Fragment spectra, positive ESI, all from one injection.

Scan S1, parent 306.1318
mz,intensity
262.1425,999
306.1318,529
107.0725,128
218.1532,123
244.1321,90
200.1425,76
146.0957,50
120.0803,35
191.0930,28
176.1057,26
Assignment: Best ion formula, uncertain: C16H20NO5+. RT = 1.3 min.
Peaks: 306.1318: C16H20NO5+ precursor | 262.1425: C15H20NO3+ | 244.1321: C15H18NO2+ | 218.1532: C14H20NO+ | 200.1425: C14H18N+ | 146.0957: C10H12N+ | 107.0725: C7H9N+•

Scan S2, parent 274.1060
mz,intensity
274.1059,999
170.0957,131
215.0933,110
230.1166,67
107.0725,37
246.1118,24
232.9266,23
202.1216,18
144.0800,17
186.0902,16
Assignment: Likely formula C15H15NO4 ([M+H]+, ion C15H16NO4+). RT = 1.3 min.
Peaks: 274.1059: C15H16NO4+ precursor | 246.1118: C14H16NO3+ | 230.1166: C14H16NO2+ | 215.0933: C13H13NO2+• | 202.1216: C13H16NO+ | 186.0902: C12H12NO+ | 170.0957: C12H12N+ | 144.0800: C10H10N+ | 107.0725: C7H9N+•

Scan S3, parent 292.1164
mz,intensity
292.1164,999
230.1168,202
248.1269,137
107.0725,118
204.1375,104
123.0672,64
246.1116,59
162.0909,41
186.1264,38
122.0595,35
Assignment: The ion is C15H18NO5+. RT = 1.3 min.
Peaks: 292.1164: C15H18NO5+ precursor | 248.1269: C14H18NO3+ | 246.1116: C14H16NO3+ | 230.1168: C14H16NO2+ | 204.1375: C13H18NO+ | 186.1264: C13H16N+ | 162.0909: C10H12NO+ | 123.0672: C7H9NO+• | 122.0595: C7H8NO+ | 107.0725: C7H9N+•

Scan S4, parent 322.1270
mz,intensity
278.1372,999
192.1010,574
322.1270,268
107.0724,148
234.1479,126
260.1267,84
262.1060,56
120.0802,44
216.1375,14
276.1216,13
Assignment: The ion is C16H20NO6+. RT = 1.3 min.
Peaks: 322.1270: C16H20NO6+ precursor | 278.1372: C15H20NO4+ | 262.1060: C14H16NO4+ | 260.1267: C15H18NO3+ | 234.1479: C14H20NO2+ | 192.1010: C11H14NO2+ | 120.0802: C8H10N+ | 107.0724: C7H9N+•

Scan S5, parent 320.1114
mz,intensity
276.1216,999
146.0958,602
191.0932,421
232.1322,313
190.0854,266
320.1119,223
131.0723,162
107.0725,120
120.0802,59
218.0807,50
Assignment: Best ion formula, uncertain: C16H18NO6+. This ion alone may not settle the call. RT = 1.3 min.
Peaks: 320.1119: C16H18NO6+ precursor | 276.1216: C15H18NO4+ | 232.1322: C14H18NO2+ | 218.0807: C12H12NO3+ | 191.0932: C11H13NO2+• | 190.0854: C11H12NO2+ | 146.0958: C10H12N+ | 131.0723: C9H9N+• | 120.0802: C8H10N+ | 107.0725: C7H9N+•

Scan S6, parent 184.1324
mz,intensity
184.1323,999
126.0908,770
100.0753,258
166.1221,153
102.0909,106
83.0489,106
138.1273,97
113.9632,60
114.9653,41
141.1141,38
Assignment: The ion is C10H18NO2+. RT = 1.3 min.
Peaks: 184.1323: C10H18NO2+ precursor | 166.1221: C10H16NO+ | 138.1273: C9H16N+ | 126.0908: C7H12NO+ | 102.0909: C5H12NO+ | 100.0753: C5H10NO+ | 83.0489: C5H7O+

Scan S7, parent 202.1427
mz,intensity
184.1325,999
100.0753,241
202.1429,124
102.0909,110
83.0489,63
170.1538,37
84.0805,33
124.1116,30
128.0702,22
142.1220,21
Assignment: The ion is C10H20NO3+. RT = 1.3 min.
Peaks: 202.1429: C10H20NO3+ precursor | 184.1325: C10H18NO2+ | 102.0909: C5H12NO+ | 100.0753: C5H10NO+ | 83.0489: C5H7O+
Structure candidates for C10H19NO3 [M+H]+, most likely first: tert-butyl 3-hydroxypiperidine-1-carboxylate, CC(C)(C)OC(=O)N1CCCC(O)C1: 0.19 | 1-boc-4-piperidinol, CC(C)(C)OC(=O)N1CCC(O)CC1: 0.05 | other: 0.76

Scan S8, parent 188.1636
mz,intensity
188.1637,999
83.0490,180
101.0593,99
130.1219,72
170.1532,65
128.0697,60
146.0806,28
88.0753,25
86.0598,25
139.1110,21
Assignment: The ion is C10H22NO2+. RT = 1.4 min.
Peaks: 188.1637: C10H22NO2+ precursor | 170.1532: C10H20NO+ | 139.1110: C9H15O+ | 130.1219: C7H16NO+ | 101.0593: C5H9O2+ | 88.0753: C4H10NO+ | 86.0598: C4H8NO+ | 83.0490: C5H7O+

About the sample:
Source given for the study: environmental samples
Acquired on: Q Exactive
Run details: material: soil dissolved organic matter; setting: Amazon rain-forest soil; method: C18 reverse phase, positive mode, Q Exactive; extract: solid phase extraction (PPL), methanol
Data set: Soil DOM
Keywords: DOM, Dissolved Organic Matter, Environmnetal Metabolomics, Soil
